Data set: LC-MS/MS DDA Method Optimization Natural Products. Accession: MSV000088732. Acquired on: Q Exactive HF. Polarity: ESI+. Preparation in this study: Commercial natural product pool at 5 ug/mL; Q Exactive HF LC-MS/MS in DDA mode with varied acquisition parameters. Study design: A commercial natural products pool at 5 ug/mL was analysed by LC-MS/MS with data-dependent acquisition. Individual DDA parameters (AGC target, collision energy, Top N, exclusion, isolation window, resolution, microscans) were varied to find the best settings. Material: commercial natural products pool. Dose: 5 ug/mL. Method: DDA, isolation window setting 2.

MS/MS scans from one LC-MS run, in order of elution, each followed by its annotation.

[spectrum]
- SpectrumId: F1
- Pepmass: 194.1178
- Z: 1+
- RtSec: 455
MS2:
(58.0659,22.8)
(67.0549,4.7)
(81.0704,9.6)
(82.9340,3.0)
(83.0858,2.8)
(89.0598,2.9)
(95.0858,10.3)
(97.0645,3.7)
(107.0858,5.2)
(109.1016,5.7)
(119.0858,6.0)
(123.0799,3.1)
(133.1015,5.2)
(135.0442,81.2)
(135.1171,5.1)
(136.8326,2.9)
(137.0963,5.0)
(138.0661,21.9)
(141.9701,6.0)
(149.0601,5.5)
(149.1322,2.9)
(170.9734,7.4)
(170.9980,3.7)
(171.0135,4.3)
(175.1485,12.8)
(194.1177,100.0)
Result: Ion formula C11H16NO2+; adduct and structure open. Estimated probability 0.96.
Peak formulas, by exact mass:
  58.0659 C3H8N+
  67.0549 C5H7+
  81.0704 C6H9+
  95.0858 C7H11+ loss of C4H5NO2
  97.0645 C6H9O+ loss of C5H7NO
  107.0858 C8H11+ loss of C3H5NO2
  109.1016 C8H13+ loss of C3H3NO2
  119.0858 C9H11+ loss of C2H5NO2
  133.1015 C10H13+ loss of CH3NO2
  135.0442 C8H7O2+ loss of C3H9N
  135.1171 C10H15+ loss of CHNO2
  137.0963 C9H13O+ loss of C2H3NO
  149.0601 C9H9O2+ loss of C2H7N
  194.1177 precursor
Chance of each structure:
  (3-carboxyphenyl)methyl-trimethylazanium, C[N+](C)(C)Cc1cccc(C(=O)O)c1 as [M]+ (0.24)
  1,3-Benzodioxolylbutanamine, CCC(N)Cc1ccc2c(c1)OCO2 as [M+H]+ (0.19)
  (4-carboxyphenyl)methyl-trimethylazanium, C[N+](C)(C)Cc1ccc(C(=O)O)cc1 as [M]+ (0.07)
  not listed (0.50)

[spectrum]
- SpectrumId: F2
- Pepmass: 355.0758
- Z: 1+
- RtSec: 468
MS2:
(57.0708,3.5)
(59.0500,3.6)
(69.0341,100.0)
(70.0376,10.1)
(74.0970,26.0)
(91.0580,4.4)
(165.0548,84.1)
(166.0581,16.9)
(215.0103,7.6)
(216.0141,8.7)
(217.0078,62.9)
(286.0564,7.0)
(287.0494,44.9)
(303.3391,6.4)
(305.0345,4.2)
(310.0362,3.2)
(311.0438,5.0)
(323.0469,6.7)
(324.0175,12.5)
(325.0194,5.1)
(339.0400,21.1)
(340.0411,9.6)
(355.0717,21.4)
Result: Unknown.

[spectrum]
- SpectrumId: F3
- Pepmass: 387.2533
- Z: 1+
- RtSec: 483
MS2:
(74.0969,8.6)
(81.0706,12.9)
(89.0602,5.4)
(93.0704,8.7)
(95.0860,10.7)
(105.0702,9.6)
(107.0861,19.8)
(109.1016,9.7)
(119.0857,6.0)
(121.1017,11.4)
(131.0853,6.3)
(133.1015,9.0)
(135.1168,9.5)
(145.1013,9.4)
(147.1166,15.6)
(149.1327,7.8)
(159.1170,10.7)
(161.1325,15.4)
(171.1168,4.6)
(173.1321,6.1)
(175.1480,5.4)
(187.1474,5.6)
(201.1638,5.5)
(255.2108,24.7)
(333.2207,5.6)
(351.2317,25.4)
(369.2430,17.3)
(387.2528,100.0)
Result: Putatively Bufalin (C24H34O4, [M+H]+): CC12CCC(O)CC1CCC1C2CCC2(C)C(c3ccc(=O)oc3)CCC12O. (Steroids and steroid derivatives).
Peak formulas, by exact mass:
  81.0706 C6H9+
  93.0704 C7H9+
  95.0860 C7H11+
  105.0702 C8H9+
  107.0861 C8H11+
  109.1016 C8H13+
  119.0857 C9H11+
  121.1017 C9H13+
  131.0853 C10H11+
  133.1015 C10H13+
  135.1168 C10H15+
  145.1013 C11H13+
  147.1166 C11H15+
  149.1327 C11H17+
  159.1170 C12H15+
  161.1325 C12H17+
  171.1168 C13H15+
  173.1321 C13H17+
  175.1480 C13H19+
  187.1474 C14H19+
  201.1638 C15H21+
  255.2108 C19H27+
  351.2317 C24H31O2+ loss of 2 H2O
  369.2430 C24H33O3+ loss of H2O
  387.2528 precursor

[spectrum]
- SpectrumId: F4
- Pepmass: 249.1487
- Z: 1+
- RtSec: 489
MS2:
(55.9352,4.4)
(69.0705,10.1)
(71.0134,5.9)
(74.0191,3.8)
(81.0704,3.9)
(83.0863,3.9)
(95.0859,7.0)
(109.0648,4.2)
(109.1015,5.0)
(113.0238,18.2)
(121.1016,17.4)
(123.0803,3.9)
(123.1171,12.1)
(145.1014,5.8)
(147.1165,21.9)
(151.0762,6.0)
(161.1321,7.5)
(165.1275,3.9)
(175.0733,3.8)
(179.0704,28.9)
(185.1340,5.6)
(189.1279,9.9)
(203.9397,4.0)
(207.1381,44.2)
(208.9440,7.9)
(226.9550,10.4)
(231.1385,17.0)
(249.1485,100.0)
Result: Ion formula C15H21O3+; adduct and structure open. Estimated probability 1.00.
Peak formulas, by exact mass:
  69.0705 C5H9+
  71.0134 C3H3O2+
  81.0704 C6H9+
  83.0863 C6H11+
  95.0859 C7H11+
  109.0648 C7H9O+
  109.1015 C8H13+
  113.0238 C5H5O3+
  121.1016 C9H13+
  123.0803 C8H11O+
  123.1171 C9H15+
  145.1014 C11H13+
  147.1165 C11H15+
  151.0762 C9H11O2+ loss of C6H10O
  161.1321 C12H17+ loss of C3H4O3
  165.1275 C11H17O+ loss of C4H4O2
  179.0704 C10H11O3+ loss of C5H10
  189.1279 C13H17O+ loss of C2H4O2
  207.1381 C13H19O2+ loss of C2H2O
  231.1385 C15H19O2+ loss of H2O
  249.1485 precursor

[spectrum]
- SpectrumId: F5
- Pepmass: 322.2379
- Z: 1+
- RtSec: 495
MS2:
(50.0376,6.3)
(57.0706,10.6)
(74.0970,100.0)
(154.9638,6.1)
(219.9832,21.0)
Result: Ion formula C19H32NO3+; adduct and structure open. Estimated probability 0.94.
Peak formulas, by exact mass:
  57.0706 C4H9+
  74.0970 C4H12N+
Chance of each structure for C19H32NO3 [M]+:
  CC[N+](C)(C)CC1C(=O)OC23C(CCC4(C)OC42)C(C)CCC13 (0.27)
  not listed (0.73)

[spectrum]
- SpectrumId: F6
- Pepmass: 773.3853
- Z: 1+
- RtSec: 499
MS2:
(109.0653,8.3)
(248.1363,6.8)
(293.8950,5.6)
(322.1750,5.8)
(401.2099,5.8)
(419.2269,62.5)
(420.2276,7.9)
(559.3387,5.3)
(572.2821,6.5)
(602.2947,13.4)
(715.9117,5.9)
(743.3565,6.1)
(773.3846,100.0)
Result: Unknown.

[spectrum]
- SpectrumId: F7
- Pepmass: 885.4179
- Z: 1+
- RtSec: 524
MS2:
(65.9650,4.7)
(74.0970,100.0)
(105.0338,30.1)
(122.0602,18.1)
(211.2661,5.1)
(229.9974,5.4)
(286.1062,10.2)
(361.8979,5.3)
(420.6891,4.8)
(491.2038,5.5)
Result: No confident match or formula.

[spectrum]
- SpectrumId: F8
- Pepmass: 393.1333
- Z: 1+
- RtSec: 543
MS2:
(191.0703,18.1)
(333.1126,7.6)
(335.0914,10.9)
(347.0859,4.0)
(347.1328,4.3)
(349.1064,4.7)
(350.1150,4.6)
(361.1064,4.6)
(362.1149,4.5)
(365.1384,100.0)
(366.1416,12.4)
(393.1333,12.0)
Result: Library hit: Tephrosin; C23H22O7; [M+H-H2O]+; COc1cc2c(cc1OC)C1(O)C(=O)c3ccc4c(c3OC1CO2)C=CC(C)(C)O4. Could also be [IIN-based: Match] (C=C(C)C1Cc2c(ccc3c2OC2COc4cc(OC)c(OC)cc4C2(O)C3=O)O1). Class: Phenylpropanoids and polyketides / Isoflavonoids.
Peak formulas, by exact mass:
  191.0703 C11H11O3+
  333.1126 C21H17O4+ loss of C2H4O2
  335.0914 C20H15O5+ loss of C3H6O
  365.1384 C22H21O5+ loss of CO
  393.1333 precursor

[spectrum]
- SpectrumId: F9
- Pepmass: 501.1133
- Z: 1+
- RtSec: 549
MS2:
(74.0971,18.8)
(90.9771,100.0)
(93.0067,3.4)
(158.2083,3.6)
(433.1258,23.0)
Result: Unassigned.

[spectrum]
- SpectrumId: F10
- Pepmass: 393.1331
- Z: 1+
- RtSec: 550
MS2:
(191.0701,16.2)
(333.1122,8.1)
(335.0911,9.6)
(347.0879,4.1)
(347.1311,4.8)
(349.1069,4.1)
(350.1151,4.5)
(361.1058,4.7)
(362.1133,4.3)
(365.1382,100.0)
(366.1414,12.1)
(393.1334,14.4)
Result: [M+H-H2O]+, C23H22O7, COc1cc2c(cc1OC)C1(O)C(=O)c3ccc4c(c3OC1CO2)C=CC(C)(C)O4, Tephrosin [level 2] The spectrum does not separate it from [IIN-based: Match] (C=C(C)C1Cc2c(ccc3c2OC2COc4cc(OC)c(OC)cc4C2(O)C3=O)O1). Class: Phenylpropanoids and polyketides / Isoflavonoids.
Peak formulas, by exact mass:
  191.0701 C11H11O3+
  333.1122 C21H17O4+ loss of C2H4O2
  335.0911 C20H15O5+ loss of C3H6O
  349.1069 C21H17O5+ loss of C2H4O
  365.1382 C22H21O5+ loss of CO
  393.1334 precursor

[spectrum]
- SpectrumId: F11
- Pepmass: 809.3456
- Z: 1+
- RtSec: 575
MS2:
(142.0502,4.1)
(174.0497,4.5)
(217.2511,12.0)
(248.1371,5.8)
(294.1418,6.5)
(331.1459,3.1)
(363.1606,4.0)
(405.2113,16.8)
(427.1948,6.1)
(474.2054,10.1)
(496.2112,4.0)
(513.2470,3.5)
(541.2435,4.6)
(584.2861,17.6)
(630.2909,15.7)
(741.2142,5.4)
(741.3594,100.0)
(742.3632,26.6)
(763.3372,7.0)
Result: Unassigned.

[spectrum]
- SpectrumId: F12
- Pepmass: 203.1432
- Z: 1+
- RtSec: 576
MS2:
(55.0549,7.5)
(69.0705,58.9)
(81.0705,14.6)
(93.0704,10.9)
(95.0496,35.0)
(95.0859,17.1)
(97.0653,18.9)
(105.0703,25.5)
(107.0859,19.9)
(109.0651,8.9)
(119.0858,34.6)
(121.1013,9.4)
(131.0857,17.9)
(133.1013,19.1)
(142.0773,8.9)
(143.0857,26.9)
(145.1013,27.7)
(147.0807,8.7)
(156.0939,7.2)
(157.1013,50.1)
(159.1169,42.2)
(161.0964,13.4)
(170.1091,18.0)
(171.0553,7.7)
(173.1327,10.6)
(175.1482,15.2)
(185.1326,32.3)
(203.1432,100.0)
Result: Ion formula C14H19O+; adduct and structure open. Estimated probability 1.00.
Peak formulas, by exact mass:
  55.0549 C4H7+
  69.0705 C5H9+
  81.0705 C6H9+
  93.0704 C7H9+
  95.0496 C6H7O+
  95.0859 C7H11+
  97.0653 C6H9O+
  105.0703 C8H9+ loss of C6H10O
  107.0859 C8H11+ loss of C6H8O
  109.0651 C7H9O+ loss of C7H10
  119.0858 C9H11+ loss of C5H8O
  121.1013 C9H13+ loss of C5H6O
  131.0857 C10H11+ loss of C4H8O
  133.1013 C10H13+ loss of C4H6O
  142.0773 C11H10+•
  143.0857 C11H11+ loss of C3H8O
  145.1013 C11H13+ loss of C3H6O
  147.0807 C10H11O+ loss of C4H8
  156.0939 C12H12+•
  157.1013 C12H13+ loss of C2H6O
  159.1169 C12H15+ loss of C2H4O
  161.0964 C11H13O+ loss of C3H6
  170.1091 C13H14+•
  173.1327 C13H17+ loss of CH2O
  175.1482 C13H19+ loss of CO
  185.1326 C14H17+ loss of H2O
  203.1432 precursor

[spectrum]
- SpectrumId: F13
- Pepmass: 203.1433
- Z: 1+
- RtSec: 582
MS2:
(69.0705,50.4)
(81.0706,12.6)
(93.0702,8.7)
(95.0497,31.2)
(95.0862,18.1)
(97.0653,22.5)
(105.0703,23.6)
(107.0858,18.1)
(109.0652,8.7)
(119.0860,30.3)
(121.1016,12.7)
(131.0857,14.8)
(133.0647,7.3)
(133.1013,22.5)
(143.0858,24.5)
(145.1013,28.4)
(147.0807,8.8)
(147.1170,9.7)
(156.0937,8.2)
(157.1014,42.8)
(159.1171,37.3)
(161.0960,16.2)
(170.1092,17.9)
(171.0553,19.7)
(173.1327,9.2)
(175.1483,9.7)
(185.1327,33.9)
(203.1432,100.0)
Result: Ion formula C14H19O+; adduct and structure open. Estimated probability 1.00.
Peak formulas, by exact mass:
  69.0705 C5H9+
  81.0706 C6H9+
  93.0702 C7H9+
  95.0497 C6H7O+
  95.0862 C7H11+
  97.0653 C6H9O+
  105.0703 C8H9+ loss of C6H10O
  107.0858 C8H11+ loss of C6H8O
  109.0652 C7H9O+ loss of C7H10
  119.0860 C9H11+ loss of C5H8O
  121.1016 C9H13+ loss of C5H6O
  131.0857 C10H11+ loss of C4H8O
  133.0647 C9H9O+ loss of C5H10
  133.1013 C10H13+ loss of C4H6O
  143.0858 C11H11+ loss of C3H8O
  145.1013 C11H13+ loss of C3H6O
  147.0807 C10H11O+ loss of C4H8
  147.1170 C11H15+ loss of C3H4O
  156.0937 C12H12+•
  157.1014 C12H13+ loss of C2H6O
  159.1171 C12H15+ loss of C2H4O
  161.0960 C11H13O+ loss of C3H6
  170.1092 C13H14+•
  173.1327 C13H17+ loss of CH2O
  175.1483 C13H19+ loss of CO
  185.1327 C14H17+ loss of H2O
  203.1432 precursor

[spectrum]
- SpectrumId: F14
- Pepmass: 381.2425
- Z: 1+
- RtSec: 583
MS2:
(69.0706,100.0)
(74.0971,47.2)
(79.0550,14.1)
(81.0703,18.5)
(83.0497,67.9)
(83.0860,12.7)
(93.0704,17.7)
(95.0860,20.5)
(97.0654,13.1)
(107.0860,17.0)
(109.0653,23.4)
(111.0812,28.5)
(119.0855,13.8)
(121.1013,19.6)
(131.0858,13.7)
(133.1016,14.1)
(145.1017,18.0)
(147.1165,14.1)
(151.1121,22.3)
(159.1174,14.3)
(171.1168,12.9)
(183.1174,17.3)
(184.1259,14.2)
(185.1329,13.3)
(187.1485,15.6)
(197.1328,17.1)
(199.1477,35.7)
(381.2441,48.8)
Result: Ion formula C25H33O3+; adduct and structure open. Estimated probability 1.00.
Peak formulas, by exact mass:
  69.0706 C5H9+
  79.0550 C6H7+
  81.0703 C6H9+
  83.0497 C5H7O+
  83.0860 C6H11+
  93.0704 C7H9+
  95.0860 C7H11+
  97.0654 C6H9O+
  107.0860 C8H11+
  109.0653 C7H9O+
  111.0812 C7H11O+
  119.0855 C9H11+
  121.1013 C9H13+
  131.0858 C10H11+
  133.1016 C10H13+
  145.1017 C11H13+
  147.1165 C11H15+
  151.1121 C10H15O+
  159.1174 C12H15+
  171.1168 C13H15+
  183.1174 C14H15+
  185.1329 C14H17+
  187.1485 C14H19+
  197.1328 C15H17+
  199.1477 C15H19+
  381.2441 precursor

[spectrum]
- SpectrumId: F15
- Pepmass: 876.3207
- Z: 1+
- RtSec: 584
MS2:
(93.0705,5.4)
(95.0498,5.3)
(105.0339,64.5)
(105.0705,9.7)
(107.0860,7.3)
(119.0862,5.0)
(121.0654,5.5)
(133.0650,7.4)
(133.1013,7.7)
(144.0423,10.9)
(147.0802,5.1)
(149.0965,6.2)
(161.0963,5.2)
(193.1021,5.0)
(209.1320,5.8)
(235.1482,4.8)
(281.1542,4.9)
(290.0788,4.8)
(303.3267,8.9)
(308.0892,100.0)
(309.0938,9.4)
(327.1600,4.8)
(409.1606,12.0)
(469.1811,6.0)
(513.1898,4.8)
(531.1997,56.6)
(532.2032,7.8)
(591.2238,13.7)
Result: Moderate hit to Paclitaxel, CC(=O)OC1C(=O)C2(C)C(O)CC3OCC3(OC(C)=O)C2C(OC(=O)c2ccccc2)C2(O)CC(OC(=O)C(O)C(N=C(O)c3ccccc3)c3ccccc3)C(C)=C1C2(C)C; C47H51NO14 as [M+Na]+. The formula is firmer than the structure. The isomer Taxol (CC(=O)OC1=C2C(C)C(OC(=O)C(O)C(NC(=O)c3ccccc3)c3ccccc3)CC(O)(C(OC(=O)c3ccccc3)C3C4(OC(C)=O)COC4CC(O)C3(C)C1=O)C2(C)C) fits about as well. Class: Lipids and lipid-like molecules > Prenol lipids.
Peak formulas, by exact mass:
  93.0705 C7H9+
  95.0498 C6H7O+
  105.0339 C7H5O+
  105.0705 C8H9+
  107.0860 C8H11+
  119.0862 C9H11+
  121.0654 C8H9O+
  133.0650 C9H9O+
  133.1013 C10H13+
  147.0802 C10H11O+
  193.1021 C15H13+
  308.0892 C16H15NNaO4+
  327.1600 C20H23O4+
  469.1811 C33H25O3+
  531.1997 C29H32NaO8+
  591.2238 C33H35O10+

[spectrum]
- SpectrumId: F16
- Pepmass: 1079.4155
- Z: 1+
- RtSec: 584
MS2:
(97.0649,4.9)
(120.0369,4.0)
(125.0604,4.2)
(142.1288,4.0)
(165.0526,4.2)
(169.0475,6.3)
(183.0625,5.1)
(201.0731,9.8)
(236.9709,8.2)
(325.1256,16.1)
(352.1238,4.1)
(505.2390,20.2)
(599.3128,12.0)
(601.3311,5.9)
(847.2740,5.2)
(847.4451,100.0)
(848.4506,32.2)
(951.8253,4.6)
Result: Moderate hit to Fidaxomicin, CCc1c(Cl)c(O)c(Cl)c(O)c1C(=O)OC1C(C)OC(OCC2=CC=CCC(O)C(C)=CC(CC)C(OC3OC(C)(C)C(OC(=O)C(C)C)C(O)C3O)C(C)=CC(C)=CCC(C(C)O)OC2=O)C(OC)C1O; C52H74Cl2O18 as [M+Na]+. The formula is firmer than the structure. Class: Phenylpropanoids and polyketides > Macrolides and analogues.
Peak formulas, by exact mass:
  125.0604 C7H9O2+
  165.0526 C7H10NaO3+
  169.0475 C6H10NaO4+
  183.0625 C7H12NaO4+
  201.0731 C7H14NaO5+
  325.1256 C14H22NaO7+
  505.2390 C34H33O4+
  601.3311 C35H50ClO6+

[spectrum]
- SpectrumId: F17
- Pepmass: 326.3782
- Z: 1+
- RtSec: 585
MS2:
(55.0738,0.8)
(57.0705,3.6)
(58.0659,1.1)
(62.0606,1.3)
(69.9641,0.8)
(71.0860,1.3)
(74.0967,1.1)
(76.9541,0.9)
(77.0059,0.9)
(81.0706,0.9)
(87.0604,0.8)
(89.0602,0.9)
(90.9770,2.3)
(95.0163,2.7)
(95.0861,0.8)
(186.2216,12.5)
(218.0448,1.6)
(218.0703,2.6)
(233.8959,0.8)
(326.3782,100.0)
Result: Ion formula C22H48N+; adduct and structure open. Likely class: Organonitrogen compounds. Estimated probability 0.99.
Peak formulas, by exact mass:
  57.0705 C4H9+
  58.0659 C3H8N+
  71.0860 C5H11+
  74.0967 C4H12N+
  186.2216 C12H28N+
  326.3782 precursor

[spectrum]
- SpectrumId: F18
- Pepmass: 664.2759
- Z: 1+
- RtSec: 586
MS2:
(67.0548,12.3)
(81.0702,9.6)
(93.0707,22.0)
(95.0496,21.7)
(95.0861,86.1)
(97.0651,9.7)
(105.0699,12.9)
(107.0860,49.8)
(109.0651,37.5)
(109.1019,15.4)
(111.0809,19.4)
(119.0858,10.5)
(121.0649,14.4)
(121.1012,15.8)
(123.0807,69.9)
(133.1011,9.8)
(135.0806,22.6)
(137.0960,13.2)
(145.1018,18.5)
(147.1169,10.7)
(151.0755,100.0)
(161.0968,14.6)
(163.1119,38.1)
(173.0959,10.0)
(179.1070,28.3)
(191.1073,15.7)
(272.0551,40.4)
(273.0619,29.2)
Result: Ion formula C36H42NO11+; adduct and structure open. Estimated probability 0.93.
Peak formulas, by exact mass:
  67.0548 C5H7+
  81.0702 C6H9+
  93.0707 C7H9+
  95.0496 C6H7O+
  95.0861 C7H11+
  97.0651 C6H9O+
  105.0699 C8H9+
  107.0860 C8H11+
  109.0651 C7H9O+
  109.1019 C8H13+
  111.0809 C7H11O+
  119.0858 C9H11+
  121.0649 C8H9O+
  121.1012 C9H13+
  123.0807 C8H11O+
  133.1011 C10H13+
  135.0806 C9H11O+
  137.0960 C9H13O+
  145.1018 C11H13+
  147.1169 C11H15+
  151.0755 C9H11O2+
  161.0968 C11H13O+
  163.1119 C11H15O+
  173.0959 C12H13O+
  179.1070 C11H15O2+
  191.1073 C12H15O2+
  272.0551 C14H10NO5+

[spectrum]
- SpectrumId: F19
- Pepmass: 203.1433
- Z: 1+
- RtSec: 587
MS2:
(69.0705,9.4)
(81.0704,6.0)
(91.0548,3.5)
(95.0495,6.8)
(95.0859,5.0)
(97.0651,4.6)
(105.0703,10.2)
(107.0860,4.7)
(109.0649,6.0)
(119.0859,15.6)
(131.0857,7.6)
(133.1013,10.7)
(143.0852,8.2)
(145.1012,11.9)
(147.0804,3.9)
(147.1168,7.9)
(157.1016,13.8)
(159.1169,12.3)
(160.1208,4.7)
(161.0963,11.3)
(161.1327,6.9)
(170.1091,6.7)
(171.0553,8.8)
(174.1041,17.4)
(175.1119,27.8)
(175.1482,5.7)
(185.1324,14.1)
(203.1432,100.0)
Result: Ion formula C14H19O+; adduct and structure open. Estimated probability 0.99.
Peak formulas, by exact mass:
  69.0705 C5H9+
  81.0704 C6H9+
  91.0548 C7H7+
  95.0495 C6H7O+
  95.0859 C7H11+
  97.0651 C6H9O+
  105.0703 C8H9+ loss of C6H10O
  107.0860 C8H11+ loss of C6H8O
  109.0649 C7H9O+ loss of C7H10
  119.0859 C9H11+ loss of C5H8O
  131.0857 C10H11+ loss of C4H8O
  133.1013 C10H13+ loss of C4H6O
  143.0852 C11H11+ loss of C3H8O
  145.1012 C11H13+ loss of C3H6O
  147.0804 C10H11O+ loss of C4H8
  147.1168 C11H15+ loss of C3H4O
  157.1016 C12H13+ loss of C2H6O
  159.1169 C12H15+ loss of C2H4O
  161.0963 C11H13O+ loss of C3H6
  161.1327 C12H17+ loss of C2H2O
  170.1091 C13H14+•
  174.1041 C12H14O+•
  175.1119 C12H15O+ loss of C2H4
  175.1482 C13H19+ loss of CO
  185.1324 C14H17+ loss of H2O
  203.1432 precursor

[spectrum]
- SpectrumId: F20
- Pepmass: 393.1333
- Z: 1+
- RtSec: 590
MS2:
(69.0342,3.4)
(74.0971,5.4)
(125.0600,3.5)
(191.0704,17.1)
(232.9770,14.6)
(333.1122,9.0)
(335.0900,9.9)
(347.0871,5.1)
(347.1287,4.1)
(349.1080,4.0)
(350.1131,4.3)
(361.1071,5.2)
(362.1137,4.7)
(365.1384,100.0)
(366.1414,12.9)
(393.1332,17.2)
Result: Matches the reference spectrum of Tephrosin. Formula C23H22O7, ion [M+H-H2O]+, structure COc1cc2c(cc1OC)C1(O)C(=O)c3ccc4c(c3OC1CO2)C=CC(C)(C)O4. Ambiguous: [IIN-based: Match] (C=C(C)C1Cc2c(ccc3c2OC2COc4cc(OC)c(OC)cc4C2(O)C3=O)O1) fits too. Belongs to Phenylpropanoids and polyketides > Isoflavonoids.
Peak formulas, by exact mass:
  191.0704 C11H11O3+
  333.1122 C21H17O4+ loss of C2H4O2
  347.1287 C22H19O4+ loss of CH2O2
  349.1080 C21H17O5+ loss of C2H4O
  361.1071 C22H17O5+ loss of CH4O
  365.1384 C22H21O5+ loss of CO
  393.1332 precursor

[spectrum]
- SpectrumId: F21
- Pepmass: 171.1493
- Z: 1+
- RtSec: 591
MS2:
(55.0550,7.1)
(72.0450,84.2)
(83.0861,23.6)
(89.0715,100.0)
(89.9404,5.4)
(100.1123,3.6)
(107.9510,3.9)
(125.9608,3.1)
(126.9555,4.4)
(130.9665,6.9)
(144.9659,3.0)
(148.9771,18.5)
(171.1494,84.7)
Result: C9H19N2O+; most likely C9H18N2O as [M+H]+. No structure assigned. Estimated probability 0.97.
Peak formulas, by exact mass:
  55.0550 C4H7+
  72.0450 C3H6NO+ loss of C6H13N
  83.0861 C6H11+ loss of C3H8N2O
  89.0715 C3H9N2O+ loss of C6H10
  171.1494 precursor
Chance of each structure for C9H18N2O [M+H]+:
  3-Cyclohexyl-1,1-dimethylurea, CN(C)C(=O)NC1CCCCC1 (0.29)
  not listed (0.71)

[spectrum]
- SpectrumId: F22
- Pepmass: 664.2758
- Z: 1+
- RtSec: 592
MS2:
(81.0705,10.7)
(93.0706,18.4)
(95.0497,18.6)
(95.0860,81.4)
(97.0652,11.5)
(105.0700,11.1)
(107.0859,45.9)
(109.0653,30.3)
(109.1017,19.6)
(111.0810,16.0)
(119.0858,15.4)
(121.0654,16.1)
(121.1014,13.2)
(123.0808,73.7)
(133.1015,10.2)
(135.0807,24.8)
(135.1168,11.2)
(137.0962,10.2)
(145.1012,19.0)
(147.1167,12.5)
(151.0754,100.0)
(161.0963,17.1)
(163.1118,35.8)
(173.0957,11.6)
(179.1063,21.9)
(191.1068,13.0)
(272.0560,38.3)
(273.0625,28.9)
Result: Ion formula C36H42NO11+; adduct and structure open. Estimated probability 0.93.
Peak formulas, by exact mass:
  81.0705 C6H9+
  93.0706 C7H9+
  95.0497 C6H7O+
  95.0860 C7H11+
  97.0652 C6H9O+
  105.0700 C8H9+
  107.0859 C8H11+
  109.0653 C7H9O+
  109.1017 C8H13+
  111.0810 C7H11O+
  119.0858 C9H11+
  121.0654 C8H9O+
  121.1014 C9H13+
  123.0808 C8H11O+
  133.1015 C10H13+
  135.0807 C9H11O+
  135.1168 C10H15+
  137.0962 C9H13O+
  145.1012 C11H13+
  147.1167 C11H15+
  151.0754 C9H11O2+
  161.0963 C11H13O+
  163.1118 C11H15O+
  173.0957 C12H13O+
  179.1063 C11H15O2+
  191.1068 C12H15O2+
  272.0560 C14H10NO5+
